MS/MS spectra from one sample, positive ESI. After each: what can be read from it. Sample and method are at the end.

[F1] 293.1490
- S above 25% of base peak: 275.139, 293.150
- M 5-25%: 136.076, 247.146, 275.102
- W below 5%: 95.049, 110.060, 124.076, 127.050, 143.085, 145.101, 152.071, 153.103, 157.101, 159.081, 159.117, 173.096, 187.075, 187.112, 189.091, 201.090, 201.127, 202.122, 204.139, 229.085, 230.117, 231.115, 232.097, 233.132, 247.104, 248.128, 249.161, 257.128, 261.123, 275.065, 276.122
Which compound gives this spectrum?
Ion C15H21N2O4+, likely [M+H]+ of C15H20N2O4; structure open. Elutes at 178 s.
Chance of each structure for C15H20N2O4 [M+H]+: Epiderstatin, CC1CC(C)C(O)=NC1=CC(=O)CC1CC(=O)N=C(O)C1 (0.17); Bripiodionen, CC(C)C1OC(=C2C(=O)C(CC(N)=O)N=C2O)C=CC1C (0.07); none of these (0.76)
Fragment ions: 95.049: C6H7O+; 110.060: C6H8NO+; 124.076: C7H10NO+; 127.050: C5H7N2O2+; 136.076: C8H10NO+; 143.085: C11H11+; 145.101: C11H13+; 152.071: C8H10NO2+; 153.103: C8H13N2O+; 157.101: C12H13+; 159.081: C11H11O+; 159.117: C12H15+; 173.096: C12H13O+; 187.075: C12H11O2+; 187.112: C13H15O+; 189.091: C12H13O2+; 201.090: C13H13O2+ (C2H8N2O2 lost); 201.127: C14H17O+ (CH4N2O3 lost); 202.122: C13H16NO+ (C2H5NO3 lost); 204.139: C13H18NO+ (C2H3NO3 lost); 230.117: C14H16NO2+ (CH5NO2 lost); 232.097: C13H14NO3+ (C2H7NO lost); 248.128: C14H18NO3+ (CH3NO lost); 249.161: C14H21N2O2+ (CO2 lost); 257.128: C15H17N2O2+ (2 H2O lost); 261.123: C14H17N2O3+ (CH4O lost); 275.139: C15H19N2O3+ (H2O lost); 276.122: C15H18NO4+ (NH3 lost); 293.150: C15H21N2O4+ precursor

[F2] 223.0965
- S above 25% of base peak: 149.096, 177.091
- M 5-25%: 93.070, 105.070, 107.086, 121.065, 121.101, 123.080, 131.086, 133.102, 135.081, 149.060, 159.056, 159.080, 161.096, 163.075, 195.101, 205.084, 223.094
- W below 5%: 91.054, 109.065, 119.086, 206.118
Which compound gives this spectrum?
Level 3: related to the [M+H]+ ion of a known compound, CC(C(=O)O)=C1CCC2(C)CCC(=O)C(C)C2C1=O, with -C3H6 (-42.0470 Da). So [M+H]+ of C12H14O4. The link is tentative. Elutes at 215 s.
Fragment ions: 91.054: C7H7+; 93.070: C7H9+; 105.070: C8H9+; 107.086: C8H11+; 109.065: C7H9O+; 119.086: C9H11+; 121.065: C8H9O+; 121.101: C9H13+; 123.080: C8H11O+; 131.086: C10H11+ (C2H4O4 lost); 133.102: C10H13+ (C2H2O4 lost); 135.081: C9H11O+ (C3H4O3 lost); 149.060: C9H9O2+ (C3H6O2 lost); 149.096: C10H13O+ (C2H2O3 lost); 159.080: C11H11O+ (CH2O2 + H2O lost); 161.096: C11H13O+ (CH2O3 lost); 163.075: C10H11O2+ (C2H4O2 lost); 177.091: C11H13O2+ (CH2O2 lost); 195.101: C11H15O3+ (CO lost)

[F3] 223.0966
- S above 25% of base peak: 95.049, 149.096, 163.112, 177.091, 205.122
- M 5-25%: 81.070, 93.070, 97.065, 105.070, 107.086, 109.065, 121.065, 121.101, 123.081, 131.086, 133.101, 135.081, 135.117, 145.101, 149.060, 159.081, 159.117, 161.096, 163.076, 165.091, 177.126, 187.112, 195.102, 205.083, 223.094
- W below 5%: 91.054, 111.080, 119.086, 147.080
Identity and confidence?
Level 3: related to the [M+H]+ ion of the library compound, CC(C(=O)O)=C1CCC2(C)CCC(=O)C(C)C2C1=O, with -C3H6 (-42.0470 Da). Formula C12H14O4, [M+H]+. The formula is firmer than the structure. Elutes at 221 s.
Fragment ions: 81.070: C6H9+; 91.054: C7H7+; 93.070: C7H9+; 95.049: C6H7O+; 97.065: C6H9O+; 105.070: C8H9+; 107.086: C8H11+; 109.065: C7H9O+; 111.080: C7H11O+; 119.086: C9H11+; 121.065: C8H9O+; 121.101: C9H13+; 123.081: C8H11O+; 131.086: C10H11+ (C2H4O4 lost); 133.101: C10H13+ (C2H2O4 lost); 135.081: C9H11O+ (C3H4O3 lost); 135.117: C10H15+ (C2O4 lost); 145.101: C11H13+ (CH2O4 lost); 147.080: C10H11O+ (C2H4O3 lost); 149.060: C9H9O2+ (C3H6O2 lost); 149.096: C10H13O+ (C2H2O3 lost); 159.081: C11H11O+ (CH2O2 + H2O lost); 161.096: C11H13O+ (CH2O3 lost); 163.076: C10H11O2+ (C2H4O2 lost); 177.091: C11H13O2+ (CH2O2 lost); 195.102: C11H15O3+ (CO lost); 223.094: C12H15O4+ precursor

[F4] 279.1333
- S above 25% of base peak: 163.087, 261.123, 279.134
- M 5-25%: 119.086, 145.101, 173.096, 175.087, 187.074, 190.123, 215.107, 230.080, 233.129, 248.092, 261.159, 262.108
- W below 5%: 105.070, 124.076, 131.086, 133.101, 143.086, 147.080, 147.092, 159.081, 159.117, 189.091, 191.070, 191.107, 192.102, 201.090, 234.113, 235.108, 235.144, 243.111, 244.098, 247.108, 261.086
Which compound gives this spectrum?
Composition C14H19N2O4+; not identified further. Elutes at 199 s.
Fragment ions: 105.070: C8H9+; 119.086: C9H11+; 124.076: C7H10NO+; 131.086: C10H11+; 133.101: C10H13+; 143.086: C11H11+; 145.101: C11H13+; 147.080: C10H11O+; 147.092: C9H11N2+; 159.081: C11H11O+; 159.117: C12H15+; 163.087: C9H11N2O+; 173.096: C12H13O+; 175.087: C10H11N2O+; 189.091: C12H13O2+ (C2H6N2O2 lost); 190.123: C12H16NO+ (C2H3NO3 lost); 191.070: C11H11O3+ (C3H8N2O lost); 191.107: C12H15O2+ (C2H4N2O2 lost); 192.102: C11H14NO2+ (C3H5NO2 lost); 201.090: C13H13O2+ (CH6N2O2 lost); 230.080: C13H12NO3+ (CH7NO lost); 233.129: C13H17N2O2+ (CH2O2 lost); 234.113: C13H16NO3+ (CH3NO lost); 235.108: C12H15N2O3+ (C2H4O lost); 235.144: C13H19N2O2+ (CO2 lost); 247.108: C13H15N2O3+ (CH4O lost); 248.092: C13H14NO4+ (CH5N lost); 261.123: C14H17N2O3+ (H2O lost); 262.108: C14H16NO4+ (NH3 lost); 279.134: C14H19N2O4+ precursor

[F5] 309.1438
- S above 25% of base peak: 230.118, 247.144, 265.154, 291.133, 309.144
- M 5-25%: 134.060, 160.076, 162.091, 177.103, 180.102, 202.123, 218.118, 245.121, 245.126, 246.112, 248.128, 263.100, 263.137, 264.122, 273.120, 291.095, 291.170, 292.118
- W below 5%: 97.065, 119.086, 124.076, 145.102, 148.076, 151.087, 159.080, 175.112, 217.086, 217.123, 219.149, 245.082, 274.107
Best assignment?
Composition C15H21N2O5+; not identified further. Elutes at 184 s.
Fragment ions: 97.065: C6H9O+; 119.086: C9H11+; 124.076: C7H10NO+; 134.060: C8H8NO+; 145.102: C11H13+; 148.076: C9H10NO+; 151.087: C8H11N2O+; 159.080: C11H11O+; 160.076: C10H10NO+; 162.091: C10H12NO+; 175.112: C12H15O+; 180.102: C10H14NO2+; 202.123: C13H16NO+; 217.086: C13H13O3+ (C2H8N2O2 lost); 217.123: C14H17O2+ (CH4N2O3 lost); 218.118: C13H16NO2+ (C2H5NO3 lost); 219.149: C13H19N2O+ (C2H2O4 lost); 230.118: C14H16NO2+ (CH5NO3 lost); 245.082: C14H13O4+ (CH8N2O lost); 246.112: C14H16NO3+ (CH5NO2 lost); 247.144: C14H19N2O2+ (CH2O3 lost); 248.128: C14H18NO3+ (CH3NO2 lost); 265.154: C14H21N2O3+ (CO2 lost); 274.107: C15H16NO4+ (H2O + NH3 lost); 292.118: C15H18NO5+ (NH3 lost); 309.144: C15H21N2O5+ precursor

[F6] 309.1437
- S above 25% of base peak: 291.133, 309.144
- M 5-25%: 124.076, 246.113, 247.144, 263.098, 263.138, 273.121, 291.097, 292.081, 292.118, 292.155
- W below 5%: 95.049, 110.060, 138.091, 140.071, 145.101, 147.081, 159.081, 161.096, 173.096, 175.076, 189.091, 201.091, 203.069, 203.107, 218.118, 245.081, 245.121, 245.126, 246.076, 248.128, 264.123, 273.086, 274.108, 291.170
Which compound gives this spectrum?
Composition C15H21N2O5+; not identified further. Elutes at 174 s.
Fragment ions: 95.049: C6H7O+; 110.060: C6H8NO+; 124.076: C7H10NO+; 138.091: C8H12NO+; 140.071: C7H10NO2+; 145.101: C11H13+; 147.081: C10H11O+; 159.081: C11H11O+; 161.096: C11H13O+; 173.096: C12H13O+; 175.076: C11H11O2+; 189.091: C12H13O2+; 201.091: C13H13O2+; 203.107: C13H15O2+; 218.118: C13H16NO2+ (C2H5NO3 lost); 245.081: C14H13O4+ (CH8N2O lost); 246.076: C13H12NO4+ (C2H9NO lost); 246.113: C14H16NO3+ (CH5NO2 lost); 247.144: C14H19N2O2+ (CH2O3 lost); 248.128: C14H18NO3+ (CH3NO2 lost); 264.123: C14H18NO4+ (CH3NO lost); 274.108: C15H16NO4+ (H2O + NH3 lost); 291.133: C15H19N2O4+ (H2O lost); 292.118: C15H18NO5+ (NH3 lost); 309.144: C15H21N2O5+ precursor

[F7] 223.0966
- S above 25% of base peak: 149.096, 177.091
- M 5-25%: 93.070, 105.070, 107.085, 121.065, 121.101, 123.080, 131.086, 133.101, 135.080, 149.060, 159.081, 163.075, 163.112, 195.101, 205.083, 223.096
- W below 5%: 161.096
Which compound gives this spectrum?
Level 3: related to the [M+H]+ ion of a known compound, CC(C(=O)O)=C1CCC2(C)CCC(=O)C(C)C2C1=O, with -C3H6 (-42.0470 Da). Likely C12H14O4, observed as [M+H]+. The link is tentative. Elutes at 196 s.
Fragment ions: 93.070: C7H9+; 105.070: C8H9+; 107.085: C8H11+; 121.065: C8H9O+; 121.101: C9H13+; 123.080: C8H11O+; 131.086: C10H11+ (C2H4O4 lost); 133.101: C10H13+ (C2H2O4 lost); 135.080: C9H11O+ (C3H4O3 lost); 149.060: C9H9O2+ (C3H6O2 lost); 149.096: C10H13O+ (C2H2O3 lost); 159.081: C11H11O+ (CH2O2 + H2O lost); 161.096: C11H13O+ (CH2O3 lost); 163.075: C10H11O2+ (C2H4O2 lost); 177.091: C11H13O2+ (CH2O2 lost); 195.101: C11H15O3+ (CO lost); 223.096: C12H15O4+ precursor

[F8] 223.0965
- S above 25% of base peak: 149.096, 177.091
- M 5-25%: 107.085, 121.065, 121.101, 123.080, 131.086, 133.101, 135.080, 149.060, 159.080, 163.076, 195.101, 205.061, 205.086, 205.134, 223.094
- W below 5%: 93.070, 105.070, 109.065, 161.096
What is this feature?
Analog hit: a known compound | CC(C(=O)O)=C1CCC2(C)CCC(=O)C(C)C2C1=O | [M+H]+ | delta -42.0470 | -C3H6. Ion C12H15O4+, neutral C12H14O4. Treat the relationship as a lead only. Elutes at 183 s.
Fragment ions: 93.070: C7H9+; 105.070: C8H9+; 107.085: C8H11+; 109.065: C7H9O+; 121.065: C8H9O+; 121.101: C9H13+; 123.080: C8H11O+; 131.086: C10H11+ (C2H4O4 lost); 133.101: C10H13+ (C2H2O4 lost); 135.080: C9H11O+ (C3H4O3 lost); 149.060: C9H9O2+ (C3H6O2 lost); 149.096: C10H13O+ (C2H2O3 lost); 159.080: C11H11O+ (CH2O2 + H2O lost); 161.096: C11H13O+ (CH2O3 lost); 163.076: C10H11O2+ (C2H4O2 lost); 177.091: C11H13O2+ (CH2O2 lost); 195.101: C11H15O3+ (CO lost); 205.086: C12H13O3+ (H2O lost)

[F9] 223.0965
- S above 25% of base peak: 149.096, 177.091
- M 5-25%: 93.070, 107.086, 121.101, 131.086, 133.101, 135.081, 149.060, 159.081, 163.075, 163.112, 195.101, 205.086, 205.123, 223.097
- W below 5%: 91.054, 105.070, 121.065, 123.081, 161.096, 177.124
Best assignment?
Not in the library, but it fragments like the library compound (CC(C(=O)O)=C1CCC2(C)CCC(=O)C(C)C2C1=O) offset by -42.0470 = -C3H6. So [M+H]+ of C12H14O4. The link is tentative. Elutes at 190 s.
Fragment ions: 91.054: C7H7+; 93.070: C7H9+; 105.070: C8H9+; 107.086: C8H11+; 121.065: C8H9O+; 121.101: C9H13+; 123.081: C8H11O+; 131.086: C10H11+ (C2H4O4 lost); 133.101: C10H13+ (C2H2O4 lost); 135.081: C9H11O+ (C3H4O3 lost); 149.060: C9H9O2+ (C3H6O2 lost); 149.096: C10H13O+ (C2H2O3 lost); 159.081: C11H11O+ (CH2O2 + H2O lost); 161.096: C11H13O+ (CH2O3 lost); 163.075: C10H11O2+ (C2H4O2 lost); 177.091: C11H13O2+ (CH2O2 lost); 195.101: C11H15O3+ (CO lost); 205.086: C12H13O3+ (H2O lost); 223.097: C12H15O4+ precursor

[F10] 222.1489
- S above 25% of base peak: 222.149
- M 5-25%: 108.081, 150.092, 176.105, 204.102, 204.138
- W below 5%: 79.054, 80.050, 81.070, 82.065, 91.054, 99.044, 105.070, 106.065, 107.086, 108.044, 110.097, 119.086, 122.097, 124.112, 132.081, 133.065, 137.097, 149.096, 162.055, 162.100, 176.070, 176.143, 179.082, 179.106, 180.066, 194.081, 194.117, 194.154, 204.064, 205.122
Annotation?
Composition C13H20NO2+; not identified further. Elutes at 214 s.
Fragment ions: 79.054: C6H7+; 80.050: C5H6N+; 81.070: C6H9+; 82.065: C5H8N+; 91.054: C7H7+; 99.044: C5H7O2+; 105.070: C8H9+; 106.065: C7H8N+; 107.086: C8H11+; 108.044: C6H6NO+; 108.081: C7H10N+; 110.097: C7H12N+; 119.086: C9H11+; 122.097: C8H12N+; 124.112: C8H14N+ (C5H6O2 lost); 132.081: C9H10N+ (C4H10O2 lost); 133.065: C9H9O+ (C4H11NO lost); 137.097: C9H13O+ (C4H7NO lost); 149.096: C10H13O+ (C3H7NO lost); 150.092: C9H12NO+ (C4H8O lost); 176.143: C12H18N+ (CH2O2 lost); 179.106: C11H15O2+ (C2H5N lost); 194.117: C11H16NO2+ (C2H4 lost); 194.154: C12H20NO+ (CO lost); 204.138: C13H18NO+ (H2O lost); 205.122: C13H17O2+ (NH3 lost); 222.149: C13H20NO2+ precursor

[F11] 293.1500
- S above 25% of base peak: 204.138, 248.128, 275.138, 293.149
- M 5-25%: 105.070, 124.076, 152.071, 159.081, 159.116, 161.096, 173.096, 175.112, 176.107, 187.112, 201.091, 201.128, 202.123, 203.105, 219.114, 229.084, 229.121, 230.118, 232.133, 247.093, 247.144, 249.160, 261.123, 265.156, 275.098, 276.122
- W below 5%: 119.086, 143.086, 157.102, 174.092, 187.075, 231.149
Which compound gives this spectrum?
Composition C15H21N2O4+; not identified further. Elutes at 223 s.
Chance of each structure for C15H20N2O4 [M+H]+: Bripiodionen, CC(C)C1OC(=C2C(=O)C(CC(N)=O)N=C2O)C=CC1C (0.16); Epiderstatin, CC1CC(C)C(O)=NC1=CC(=O)CC1CC(=O)N=C(O)C1 (0.13); CC1CC(C)C(O)=C(C(=N)CC2CC(=O)NC(=O)C2)C1=O (0.04); none of these (0.67)
Fragment ions: 105.070: C8H9+; 119.086: C9H11+; 124.076: C7H10NO+; 143.086: C11H11+; 152.071: C8H10NO2+; 157.102: C12H13+; 159.081: C11H11O+; 159.116: C12H15+; 161.096: C11H13O+; 173.096: C12H13O+; 174.092: C11H12NO+; 175.112: C12H15O+; 176.107: C11H14NO+; 187.075: C12H11O2+; 187.112: C13H15O+; 201.091: C13H13O2+ (C2H8N2O2 lost); 201.128: C14H17O+ (CH4N2O3 lost); 202.123: C13H16NO+ (C2H5NO3 lost); 204.138: C13H18NO+ (C2H3NO3 lost); 219.114: C12H15N2O2+ (C3H6O2 lost); 230.118: C14H16NO2+ (CH5NO2 lost); 231.149: C14H19N2O+ (CH2O3 lost); 232.133: C14H18NO2+ (CH3NO2 lost); 247.144: C14H19N2O2+ (CH2O2 lost); 248.128: C14H18NO3+ (CH3NO lost); 249.160: C14H21N2O2+ (CO2 lost); 261.123: C14H17N2O3+ (CH4O lost); 265.156: C14H21N2O3+ (CO lost); 276.122: C15H18NO4+ (NH3 lost); 293.149: C15H21N2O4+ precursor

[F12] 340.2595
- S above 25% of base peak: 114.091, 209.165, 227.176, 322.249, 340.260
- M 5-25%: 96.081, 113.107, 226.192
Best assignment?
Composition C18H34N3O3+; not identified further. Likely class: Lactams. Elutes at 213 s.
Fragment ions: 96.081: C6H10N+; 113.107: C6H13N2+; 114.091: C6H12NO+; 209.165: C12H21N2O+; 226.192: C12H24N3O+; 227.176: C12H23N2O2+; 322.249: C18H32N3O2+ (H2O lost); 340.260: C18H34N3O3+ precursor

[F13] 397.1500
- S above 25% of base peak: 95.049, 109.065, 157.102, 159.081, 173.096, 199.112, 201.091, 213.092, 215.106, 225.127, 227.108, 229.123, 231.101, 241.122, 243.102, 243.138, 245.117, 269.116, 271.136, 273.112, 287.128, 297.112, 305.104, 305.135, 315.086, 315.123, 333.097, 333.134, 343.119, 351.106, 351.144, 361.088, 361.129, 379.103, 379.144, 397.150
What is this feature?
Ion C19H25O9+, likely [M+H]+ of C19H24O9; structure open. Elutes at 222 s.
Fragment ions: 95.049: C6H7O+; 109.065: C7H9O+; 157.102: C12H13+; 159.081: C11H11O+; 173.096: C12H13O+; 199.112: C14H15O+; 201.091: C13H13O2+; 215.106: C14H15O2+; 225.127: C16H17O+; 227.108: C15H15O2+; 229.123: C15H17O2+; 231.101: C14H15O3+; 241.122: C16H17O2+; 243.102: C15H15O3+; 243.138: C16H19O2+; 245.117: C15H17O3+; 273.112: C16H17O4+; 287.128: C17H19O4+; 297.112: C18H17O4+; 315.086: C17H15O6+ (C2H10O3 lost); 315.123: C18H19O5+ (CH6O4 lost); 333.097: C17H17O7+ (C2H8O2 lost); 333.134: C18H21O6+ (CH2O2 + H2O lost); 343.119: C19H19O6+ (3 H2O lost); 351.144: C18H23O7+ (CH2O2 lost); 361.129: C19H21O7+ (2 H2O lost); 397.150: C19H25O9+ precursor

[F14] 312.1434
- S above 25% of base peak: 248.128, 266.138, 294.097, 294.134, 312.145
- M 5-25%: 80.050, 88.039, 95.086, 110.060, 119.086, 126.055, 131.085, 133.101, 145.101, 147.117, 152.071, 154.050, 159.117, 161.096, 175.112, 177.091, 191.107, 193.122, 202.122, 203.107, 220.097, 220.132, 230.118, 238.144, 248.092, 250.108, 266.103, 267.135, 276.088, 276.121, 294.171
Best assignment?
Ion C15H22NO6+, likely [M+H]+ of C15H21NO6; structure open. Elutes at 200 s.
Chance of each structure for C15H21NO6 [M+H]+: Domoic acid, CC(=CC=CC(C)C(=O)O)C1CNC(C(=O)O)C1CC(=O)O (0.11); none of these (0.89)
Fragment ions: 80.050: C5H6N+; 88.039: C3H6NO2+; 95.086: C7H11+; 110.060: C6H8NO+; 119.086: C9H11+; 126.055: C6H8NO2+; 131.085: C10H11+; 133.101: C10H13+; 145.101: C11H13+; 147.117: C11H15+; 152.071: C8H10NO2+; 154.050: C7H8NO3+; 159.117: C12H15+; 161.096: C11H13O+; 175.112: C12H15O+; 177.091: C11H13O2+; 191.107: C12H15O2+; 193.122: C12H17O2+; 202.122: C13H16NO+; 203.107: C13H15O2+; 220.097: C12H14NO3+ (C3H8O3 lost); 230.118: C14H16NO2+ (CH6O4 lost); 238.144: C13H20NO3+ (C2H2O3 lost); 248.092: C13H14NO4+ (C2H8O2 lost); 248.128: C14H18NO3+ (CH2O2 + H2O lost); 250.108: C13H16NO4+ (C2H6O2 lost); 266.103: C13H16NO5+ (C2H6O lost); 266.138: C14H20NO4+ (CH2O2 lost); 294.134: C15H20NO5+ (H2O lost); 312.145: C15H22NO6+ precursor

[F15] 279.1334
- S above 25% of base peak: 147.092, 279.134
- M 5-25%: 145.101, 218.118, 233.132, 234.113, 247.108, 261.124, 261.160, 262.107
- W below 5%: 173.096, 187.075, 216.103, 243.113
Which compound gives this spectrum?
Composition C14H19N2O4+; not identified further. Elutes at 187 s.
Fragment ions: 145.101: C11H13+; 147.092: C9H11N2+; 173.096: C12H13O+; 187.075: C12H11O2+ (C2H8N2O2 lost); 218.118: C13H16NO2+ (CH3NO2 lost); 234.113: C13H16NO3+ (CH3NO lost); 243.113: C14H15N2O2+ (2 H2O lost); 247.108: C13H15N2O3+ (CH4O lost); 261.124: C14H17N2O3+ (H2O lost); 262.107: C14H16NO4+ (NH3 lost); 279.134: C14H19N2O4+ precursor

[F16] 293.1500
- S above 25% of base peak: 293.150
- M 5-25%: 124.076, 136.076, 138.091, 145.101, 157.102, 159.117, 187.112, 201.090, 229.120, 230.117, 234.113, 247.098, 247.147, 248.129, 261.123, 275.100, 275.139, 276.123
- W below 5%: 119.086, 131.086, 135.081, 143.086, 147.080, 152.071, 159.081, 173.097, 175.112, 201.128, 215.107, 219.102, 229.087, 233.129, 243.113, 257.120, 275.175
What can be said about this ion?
Composition C15H21N2O4+; not identified further. Elutes at 218 s.
Chance of each structure for C15H20N2O4 [M+H]+: Epiderstatin, CC1CC(C)C(O)=NC1=CC(=O)CC1CC(=O)N=C(O)C1 (0.05); Bripiodionen, CC(C)C1OC(=C2C(=O)C(CC(N)=O)N=C2O)C=CC1C (0.05); none of these (0.90)
Fragment ions: 119.086: C9H11+; 124.076: C7H10NO+; 131.086: C10H11+; 135.081: C9H11O+; 136.076: C8H10NO+; 138.091: C8H12NO+; 143.086: C11H11+; 145.101: C11H13+; 147.080: C10H11O+; 152.071: C8H10NO2+; 157.102: C12H13+; 159.081: C11H11O+; 159.117: C12H15+; 173.097: C12H13O+; 175.112: C12H15O+; 187.112: C13H15O+; 201.128: C14H17O+ (CH4N2O3 lost); 215.107: C14H15O2+ (CH6N2O2 lost); 219.102: C13H15O3+ (C2H6N2O lost); 229.087: C14H13O3+ (CH8N2O lost); 233.129: C13H17N2O2+ (C2H4O2 lost); 234.113: C13H16NO3+ (C2H5NO lost); 243.113: C14H15N2O2+ (CH6O2 lost); 248.129: C14H18NO3+ (CH3NO lost); 261.123: C14H17N2O3+ (CH4O lost); 275.139: C15H19N2O3+ (H2O lost); 276.123: C15H18NO4+ (NH3 lost); 293.150: C15H21N2O4+ precursor

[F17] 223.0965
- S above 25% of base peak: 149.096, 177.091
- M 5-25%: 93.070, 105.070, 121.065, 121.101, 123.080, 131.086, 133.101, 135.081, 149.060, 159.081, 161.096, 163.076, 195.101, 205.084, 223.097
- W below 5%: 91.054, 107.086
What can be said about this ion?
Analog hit: a known compound | CC(C(=O)O)=C1CCC2(C)CCC(=O)C(C)C2C1=O | [M+H]+ | delta -42.0470 | -C3H6. Ion C12H15O4+, neutral C12H14O4. The scaffold is a hypothesis. Elutes at 202 s.
Fragment ions: 91.054: C7H7+; 93.070: C7H9+; 105.070: C8H9+; 107.086: C8H11+; 121.065: C8H9O+; 121.101: C9H13+; 123.080: C8H11O+; 131.086: C10H11+ (C2H4O4 lost); 133.101: C10H13+ (C2H2O4 lost); 135.081: C9H11O+ (C3H4O3 lost); 149.060: C9H9O2+ (C3H6O2 lost); 149.096: C10H13O+ (C2H2O3 lost); 159.081: C11H11O+ (CH2O2 + H2O lost); 161.096: C11H13O+ (CH2O3 lost); 163.076: C10H11O2+ (C2H4O2 lost); 177.091: C11H13O2+ (CH2O2 lost); 195.101: C11H15O3+ (CO lost); 223.097: C12H15O4+ precursor

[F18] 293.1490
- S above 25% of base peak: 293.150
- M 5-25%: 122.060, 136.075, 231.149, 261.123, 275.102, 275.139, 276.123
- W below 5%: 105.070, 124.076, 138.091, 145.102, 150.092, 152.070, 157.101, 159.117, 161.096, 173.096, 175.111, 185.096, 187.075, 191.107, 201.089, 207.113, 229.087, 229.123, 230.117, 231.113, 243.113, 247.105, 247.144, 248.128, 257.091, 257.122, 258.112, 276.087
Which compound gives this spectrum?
Composition C15H21N2O4+; not identified further. Elutes at 189 s.
Fragment ions: 105.070: C8H9+; 122.060: C7H8NO+; 124.076: C7H10NO+; 136.075: C8H10NO+; 138.091: C8H12NO+; 145.102: C11H13+; 150.092: C9H12NO+; 152.070: C8H10NO2+; 157.101: C12H13+; 159.117: C12H15+; 161.096: C11H13O+; 173.096: C12H13O+; 175.111: C12H15O+; 185.096: C13H13O+; 187.075: C12H11O2+; 191.107: C12H15O2+; 207.113: C11H15N2O2+ (C4H6O2 lost); 230.117: C14H16NO2+ (CH5NO2 lost); 231.113: C13H15N2O2+ (C2H6O2 lost); 231.149: C14H19N2O+ (CH2O3 lost); 243.113: C14H15N2O2+ (CH6O2 lost); 247.144: C14H19N2O2+ (CH2O2 lost); 248.128: C14H18NO3+ (CH3NO lost); 258.112: C15H16NO3+ (H2O + NH3 lost); 261.123: C14H17N2O3+ (CH4O lost); 275.139: C15H19N2O3+ (H2O lost); 276.123: C15H18NO4+ (NH3 lost); 293.150: C15H21N2O4+ precursor

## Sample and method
Source given for the study: environmental samples
MS platform: Q Exactive
Extract: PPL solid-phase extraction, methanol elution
Material: seawater dissolved organic matter
Method: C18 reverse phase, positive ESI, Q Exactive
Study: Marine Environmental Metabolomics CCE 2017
